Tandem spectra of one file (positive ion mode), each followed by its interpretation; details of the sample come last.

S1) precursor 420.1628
strong (>30%): 151.039 [C8H7O3+] 303.084 [C16H15O6+]
medium (5-30%): 123.043 [C7H7O2+] 139.037 [C7H7O3+] 147.042 [C9H7O2+] 152.042 153.049 180.988 181.048 [C9H9O4+] 185.082 251.121 304.088
weak (<5%): 135.044 [C8H7O2+] 165.053 [C9H9O3+]
Annotation: Composition C21H26NO8+; not identified further. Class: Flavonoids. (p = 0.99). RT 2.5 min.

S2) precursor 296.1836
strong (>30%): 96.081 [C6H10N+] 124.076 [C7H10NO+] 125.082 126.090 [C7H12NO+] 296.183 [C16H26NO4+ precursor]
medium (5-30%): 108.081 [C7H10N+] 152.106 [C9H14NO+] 180.101 [C10H14NO2+] 198.111 [C10H16NO3+ loss of C6H10O] 202.105 [C9H16NO4+ loss of C7H10] 215.021 216.120 [C10H18NO4+ loss of C6H8] 250.178 [C15H24NO2+ loss of CH2O2] 278.171 [C16H24NO3+ loss of H2O]
Annotation: Composition C16H26NO4+; not identified further. (p = 0.99). RT 3.2 min.

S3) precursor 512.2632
strong (>30%): 126.021 [C2H8NO3S+] 333.218 [C24H29O+] 337.249 [C24H33O+] 355.259 [C24H35O2+] 462.263 480.273
medium (5-30%): 159.115 [C12H15+] 161.131 [C12H17+] 199.146 [C15H19+] 208.062 209.130 [C16H17+] 319.240 [C24H31+] 334.220 351.231
Annotation: Composition C26H42NO7S+; not identified further. Class: Steroids and steroid derivatives. (p = 0.90). RT 4.2 min.

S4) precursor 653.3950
strong (>30%): 138.054 [C7H8NO2+] 168.064 [C8H10NO3+] 186.074 [C8H12NO4+] 204.085 [C8H14NO5+] 337.101
medium (5-30%): 126.054 [C6H8NO2+] 144.064 [C6H10NO3+] 205.087 222.096 [C8H16NO6+] 338.105 414.296
weak (<5%): 169.067 187.078 339.263
Annotation: C34H57N2O10+; most likely C34H56N2O10 as [M+H]+. No structure assigned. Class: Steroids and steroid derivatives. (p = 0.93). RT 4.3 min.
Chance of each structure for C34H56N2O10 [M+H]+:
- 0.30 CC(=O)NC1C(OC2CC3CC(O)CCC3(C)C3CCC4(C)C(C(C)CCC(=O)NCC(=O)O)CCC4C23)OC(CO)C(O)C1O
- 0.23 CC(=O)NC1C(OC2CCC3(C)C(C2)CC(O)C2C3CCC3(C)C(C(C)CCC(=O)NCC(=O)O)CCC23)OC(CO)C(O)C1O
- 0.08 CC(=O)NC1C(OC2CCC3(C)C(CCC4C3CC(O)C3(C)C(C(C)CCC(=O)NCC(=O)O)CCC43)C2)OC(CO)C(O)C1O
- 0.39 not listed

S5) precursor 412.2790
strong (>30%): 149.058 [C9H9O2+] 157.099 [C12H13+] 158.079 [C7H12NO3+] 159.115 [C12H15+] 199.146 [C15H19+] 209.130 [C16H17+] 211.146 [C16H19+] 213.161 [C16H21+] 227.140 [C16H19O+] 227.176 [C17H23+] 319.237 [C24H31+ loss of C2H7NO3] 337.248 [C24H33O+ loss of C2H5NO2] 338.252 412.279 [C26H38NO3+ precursor]
Annotation: Composition C26H38NO3+; not identified further. Possibly formed in the source. (p = 0.98). RT 4.8 min.

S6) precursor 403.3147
strong (>30%): 385.304 [C26H41O2+ loss of H2O]
medium (5-30%): 107.085 [C8H11+] 121.099 [C9H13+] 145.100 [C11H13+] 147.115 [C11H15+] 149.057 [C9H9O2+] 159.115 [C12H15+] 161.130 [C12H17+] 213.161 [C16H21+] 241.192 [C18H25+] 253.191 255.205 367.295 [C26H39O+ loss of 2 H2O] 386.308
Annotation: C26H43O3+; most likely C26H46O5 as [M+H-2H2O]+. No structure assigned. Class: Steroids and steroid derivatives. (p = 0.93). RT 5.1 min.
Chance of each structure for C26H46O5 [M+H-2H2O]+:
- 0.12 CC(CCC(O)CCO)C1CCC2C3C(O)CC4CC(O)CCC4(C)C3CC(O)C12C
- 0.06 CC(O)C(O)CCC(C)C1CCC2C3C(O)CC4CC(O)CCC4(C)C3CC(O)C12C
- 0.05 CC(CCCC(O)CO)C1CCC2C3C(O)CC4CC(O)CCC4(C)C3CC(O)C12C (in silico)
- 0.77 not listed

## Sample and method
Source: Homo sapiens
Mass spectrometer: maXis
Preparation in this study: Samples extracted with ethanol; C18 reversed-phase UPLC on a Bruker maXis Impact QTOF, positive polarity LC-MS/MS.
Material: feces
Method: C18 RP-UPLC maXis Impact positive mode
Clinical group: healthy late preterm infant
Tags: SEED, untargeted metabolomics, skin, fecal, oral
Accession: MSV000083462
